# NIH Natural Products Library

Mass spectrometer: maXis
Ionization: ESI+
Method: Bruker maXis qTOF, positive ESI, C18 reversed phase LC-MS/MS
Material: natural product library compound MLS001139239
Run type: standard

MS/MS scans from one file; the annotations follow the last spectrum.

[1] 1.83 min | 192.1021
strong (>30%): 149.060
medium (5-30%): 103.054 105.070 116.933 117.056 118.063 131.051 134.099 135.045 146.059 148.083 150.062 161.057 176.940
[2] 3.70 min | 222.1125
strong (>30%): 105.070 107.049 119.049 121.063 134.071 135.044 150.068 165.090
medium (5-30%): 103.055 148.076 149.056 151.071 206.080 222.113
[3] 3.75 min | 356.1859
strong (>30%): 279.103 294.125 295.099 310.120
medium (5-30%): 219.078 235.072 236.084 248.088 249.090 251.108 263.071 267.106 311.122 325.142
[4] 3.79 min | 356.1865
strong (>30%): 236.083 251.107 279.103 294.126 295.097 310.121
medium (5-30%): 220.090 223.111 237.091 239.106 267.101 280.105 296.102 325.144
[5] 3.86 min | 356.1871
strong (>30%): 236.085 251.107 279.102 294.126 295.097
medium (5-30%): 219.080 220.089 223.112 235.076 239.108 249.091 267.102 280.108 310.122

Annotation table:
1 (192.1021): Neutral formula C11H13NO2 ([M+H]+); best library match Hydrohydrastinine, SMILES CN1CCc2cc3c(cc2C1)OCO3.
Assigned peaks: 103.054: C8H7+; 105.070: C8H9+; 134.099: C9H12N+; 135.045: C8H7O2+ methylenedioxybenzyl or methoxybenzoyl; 146.059: C9H8NO+; 149.060: C9H9O2+
2 (222.1125): Formula C12H15NO3, ion [M+H]+. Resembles N-methylcorydaldine (COc1cc2c(cc1OC)C(=O)N(C)CC2) but not peak for peak; possibly an isomer.
Assigned peaks: 103.055: C8H7+; 105.070: C8H9+; 107.049: C7H7O+; 119.049: C8H7O+; 135.044: C8H7O2+; 148.076: C9H10NO+; 165.090: C10H13O2+; 206.080: C11H12NO3+; 222.113: precursor
3 (356.1859): Composition C21H26NO4+; not identified further.
Assigned peaks: 251.108: C17H15O2+; 279.103: C18H15O3+; 325.142: C20H21O4+
4 (356.1865): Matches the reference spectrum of Glaucine. Formula C21H25NO4, ion [M+H]+, structure COc1cc2c(cc1OC)-c1c(OC)c(OC)cc3c1C(C2)N(C)CC3.
Assigned peaks: 223.111: C16H15O+; 237.091: C16H13O2+; 239.106: C16H15O2+; 251.107: C17H15O2+; 267.101: C17H15O3+; 279.103: C18H15O3+; 325.144: C20H21O4+
5 (356.1871): Level 2: Glaucine | C21H25NO4 | [M+H]+ | COc1cc2c(cc1OC)-c1c(OC)c(OC)cc3c1C(C2)N(C)CC3.
Assigned peaks: 223.112: C16H15O+; 239.108: C16H15O2+; 251.107: C17H15O2+; 267.102: C17H15O3+; 279.102: C18H15O3+
